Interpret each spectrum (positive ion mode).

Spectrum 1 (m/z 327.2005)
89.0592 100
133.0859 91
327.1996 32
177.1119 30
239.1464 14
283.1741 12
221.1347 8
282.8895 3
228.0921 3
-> [M+H]+ of C14H30O8: heptaethylene glycol, OCCOCCOCCOCCOCCOCCOCCO, or an isomer much like it. Class: Organooxygen compounds. tR 0.6 min.
Possible structures for C14H30O8 [M+H]+ (probability): heptaethylene glycol, OCCOCCOCCOCCOCCOCCOCCO (47%); not listed (53%)

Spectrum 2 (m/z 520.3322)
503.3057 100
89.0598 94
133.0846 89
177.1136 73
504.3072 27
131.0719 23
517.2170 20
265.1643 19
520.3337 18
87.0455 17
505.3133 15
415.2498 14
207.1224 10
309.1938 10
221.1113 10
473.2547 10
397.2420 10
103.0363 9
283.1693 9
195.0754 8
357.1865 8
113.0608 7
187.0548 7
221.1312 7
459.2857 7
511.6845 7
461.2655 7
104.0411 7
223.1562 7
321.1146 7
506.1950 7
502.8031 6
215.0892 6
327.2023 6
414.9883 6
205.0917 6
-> Composition C22H50NO12+; not identified further. Class: Organooxygen compounds. tR 1.3 min.

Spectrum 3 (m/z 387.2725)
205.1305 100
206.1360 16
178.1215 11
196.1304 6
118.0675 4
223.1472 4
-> Composition C20H36N4NaO2+; not identified further. tR 1.6 min.

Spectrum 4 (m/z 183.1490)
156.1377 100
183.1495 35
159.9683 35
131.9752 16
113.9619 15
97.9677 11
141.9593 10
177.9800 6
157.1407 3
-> Likely formula C10H18N2O ([M+H]+, ion C10H19N2O+). tR 1.6 min.

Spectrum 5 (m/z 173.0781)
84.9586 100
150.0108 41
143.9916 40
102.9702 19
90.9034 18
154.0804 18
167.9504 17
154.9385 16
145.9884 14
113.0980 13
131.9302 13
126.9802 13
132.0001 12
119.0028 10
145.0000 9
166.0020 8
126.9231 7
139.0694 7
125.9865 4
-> Unknown. tR 2.0 min.

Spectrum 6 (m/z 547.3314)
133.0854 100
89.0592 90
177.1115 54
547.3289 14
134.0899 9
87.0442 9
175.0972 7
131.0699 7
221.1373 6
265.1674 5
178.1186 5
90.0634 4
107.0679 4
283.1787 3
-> Composition C24H51O13+; not identified further. Class: Organooxygen compounds. tR 2.4 min.

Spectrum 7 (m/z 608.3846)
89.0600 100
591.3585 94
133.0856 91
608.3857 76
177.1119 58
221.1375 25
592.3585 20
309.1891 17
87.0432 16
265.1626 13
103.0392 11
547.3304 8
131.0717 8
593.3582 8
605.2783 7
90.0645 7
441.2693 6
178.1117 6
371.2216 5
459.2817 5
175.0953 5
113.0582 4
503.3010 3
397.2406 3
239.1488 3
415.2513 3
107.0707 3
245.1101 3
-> Level 3: C26H54O14 | [M+NH4]+ | HO-PEG13-OH or isomer | C(COCCOCCOCCOCCOCCO)OCCOCCOCCOCCOCCOCCOCCO. tR 2.5 min.

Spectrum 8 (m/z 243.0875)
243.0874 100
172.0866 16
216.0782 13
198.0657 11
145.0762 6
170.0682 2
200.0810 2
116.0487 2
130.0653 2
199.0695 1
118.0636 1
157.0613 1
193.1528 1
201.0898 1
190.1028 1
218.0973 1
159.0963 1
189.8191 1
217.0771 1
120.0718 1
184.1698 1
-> Level 2: lumichrome | C12H10N4O2 | [M+H]+ | Cc1cc2nc3[nH]c(=O)[nH]c(=O)c3nc2cc1C. Class: Organoheterocyclic compounds / Pteridines and derivatives. tR 2.7 min.

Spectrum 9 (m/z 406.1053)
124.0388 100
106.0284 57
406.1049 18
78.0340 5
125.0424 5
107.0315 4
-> The ion is best explained as C16H19F3N3O4S+. tR 3.2 min.

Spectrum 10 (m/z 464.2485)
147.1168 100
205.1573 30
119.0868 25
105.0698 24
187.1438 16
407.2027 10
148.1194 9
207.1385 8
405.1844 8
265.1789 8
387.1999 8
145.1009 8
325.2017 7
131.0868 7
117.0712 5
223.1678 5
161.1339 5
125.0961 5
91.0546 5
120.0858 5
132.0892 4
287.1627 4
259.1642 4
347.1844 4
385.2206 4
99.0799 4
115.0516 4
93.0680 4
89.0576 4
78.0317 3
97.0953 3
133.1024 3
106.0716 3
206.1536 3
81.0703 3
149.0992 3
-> Likely formula C21H34O10 ([M+NH4]+, ion C21H38NO10+). tR 3.4 min.

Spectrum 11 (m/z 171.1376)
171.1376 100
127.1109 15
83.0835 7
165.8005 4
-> Likely formula C10H18O2 ([M+H]+, ion C10H19O2+). tR 3.5 min.
Possible structures for C10H18O2 [M+H]+ (probability): 2,5-bis(ethenoxy)hexane, C=COC(C)CCC(C)OC=C (10%); not listed (90%)

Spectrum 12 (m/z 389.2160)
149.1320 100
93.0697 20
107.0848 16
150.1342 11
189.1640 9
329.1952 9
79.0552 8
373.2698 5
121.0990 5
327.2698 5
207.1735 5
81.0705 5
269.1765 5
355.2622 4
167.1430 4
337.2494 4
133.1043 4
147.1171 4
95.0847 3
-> Likely formula C19H32O8 ([M+H]+, ion C19H33O8+). Class: Carboxylic acids and derivatives. tR 3.7 min.

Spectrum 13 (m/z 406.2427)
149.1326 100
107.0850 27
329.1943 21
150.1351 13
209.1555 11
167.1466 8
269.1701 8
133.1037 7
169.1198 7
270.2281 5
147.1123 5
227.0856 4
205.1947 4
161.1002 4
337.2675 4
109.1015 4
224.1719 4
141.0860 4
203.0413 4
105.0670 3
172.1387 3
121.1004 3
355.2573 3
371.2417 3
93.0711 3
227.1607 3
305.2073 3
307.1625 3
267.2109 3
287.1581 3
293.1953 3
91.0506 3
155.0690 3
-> Likely formula C19H32O8 ([M+NH4]+, ion C19H36NO8+). Class: Carboxylic acids and derivatives. This ion alone may not settle the call. tR 3.7 min.

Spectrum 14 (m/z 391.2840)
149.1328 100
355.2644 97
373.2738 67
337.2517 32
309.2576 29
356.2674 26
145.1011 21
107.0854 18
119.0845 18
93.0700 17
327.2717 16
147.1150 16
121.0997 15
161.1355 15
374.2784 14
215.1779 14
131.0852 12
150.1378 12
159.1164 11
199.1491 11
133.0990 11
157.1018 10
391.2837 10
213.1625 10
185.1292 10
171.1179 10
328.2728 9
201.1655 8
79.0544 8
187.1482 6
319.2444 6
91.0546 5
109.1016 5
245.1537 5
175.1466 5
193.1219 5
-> Likely formula C24H38O4 ([M+H]+, ion C24H39O4+). Class: Steroids and steroid derivatives. tR 3.7 min.
Possible structures for C24H38O4 [M+H]+ (probability): 12-Ketolithocholic acid, CC(CCC(=O)O)C1CCC2C3CCC4CC(O)CCC4(C)C3CC(=O)C12C (21%); 3beta-Hydroxy-11-oxo-5beta-cholan-24-oic Acid, CC(CCC(=O)O)C1CCC2C3CCC4CC(O)CCC4(C)C3C(=O)CC12C (6%); 3a,7k-chenodeoxy-cholic-acid, CC(CCC(=O)O)C1CCC2C3C(=O)CC4CC(O)CCC4(C)C3CCC12C (6%); 7beta-Hydroxy-12-oxo-5beta-cholan-24-oic Acid, CC(CCC(=O)O)C1CCC2C3C(O)CC4CCCCC4(C)C3CC(=O)C12C (3%); not listed (64%)

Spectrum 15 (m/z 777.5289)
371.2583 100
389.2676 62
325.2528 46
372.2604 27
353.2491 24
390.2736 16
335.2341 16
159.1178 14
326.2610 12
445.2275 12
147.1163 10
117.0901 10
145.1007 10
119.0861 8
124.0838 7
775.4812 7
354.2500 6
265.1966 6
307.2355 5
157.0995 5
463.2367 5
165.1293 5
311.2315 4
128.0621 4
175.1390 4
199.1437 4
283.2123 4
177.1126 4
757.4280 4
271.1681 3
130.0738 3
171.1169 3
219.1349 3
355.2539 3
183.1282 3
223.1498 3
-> Composition C48H73O8+; not identified further. Class: Steroids and steroid derivatives. tR 3.8 min.

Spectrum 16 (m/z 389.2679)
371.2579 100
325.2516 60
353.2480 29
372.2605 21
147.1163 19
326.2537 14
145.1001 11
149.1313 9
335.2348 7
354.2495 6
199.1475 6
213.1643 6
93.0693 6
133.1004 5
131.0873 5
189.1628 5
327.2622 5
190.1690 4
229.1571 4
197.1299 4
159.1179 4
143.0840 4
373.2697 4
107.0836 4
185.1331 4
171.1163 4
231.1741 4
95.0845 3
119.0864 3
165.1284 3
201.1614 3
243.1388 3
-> Composition C24H37O4+; not identified further. Class: Steroids and steroid derivatives. tR 3.9 min.

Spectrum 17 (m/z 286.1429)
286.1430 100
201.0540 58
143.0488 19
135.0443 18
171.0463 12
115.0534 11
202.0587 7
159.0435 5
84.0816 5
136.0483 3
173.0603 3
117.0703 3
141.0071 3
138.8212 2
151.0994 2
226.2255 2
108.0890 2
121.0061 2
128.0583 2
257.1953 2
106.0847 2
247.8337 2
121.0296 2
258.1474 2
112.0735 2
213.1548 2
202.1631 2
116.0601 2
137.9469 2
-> Composition C17H20NO3+; not identified further. Class: Benzodioxoles. tR 3.9 min.

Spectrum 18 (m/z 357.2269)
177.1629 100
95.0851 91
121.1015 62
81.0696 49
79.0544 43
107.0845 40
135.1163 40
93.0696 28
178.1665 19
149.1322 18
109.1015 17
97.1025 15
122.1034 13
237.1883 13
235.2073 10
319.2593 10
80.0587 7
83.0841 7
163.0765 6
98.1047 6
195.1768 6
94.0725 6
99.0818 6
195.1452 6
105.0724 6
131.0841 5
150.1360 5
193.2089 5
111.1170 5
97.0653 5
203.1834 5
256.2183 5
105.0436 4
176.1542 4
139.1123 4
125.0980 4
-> Likely formula C19H32O6 ([M+H]+, ion C19H33O6+). tR 4.1 min.

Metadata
Species: Homo sapiens
Acquired on: maXis
Study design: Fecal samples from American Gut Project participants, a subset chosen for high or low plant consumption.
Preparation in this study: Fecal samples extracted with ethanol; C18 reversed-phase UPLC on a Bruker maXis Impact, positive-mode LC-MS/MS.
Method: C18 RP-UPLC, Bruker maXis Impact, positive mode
Material: feces
Extract: ethanol
Dataset: AGP high/low plant consumption subset
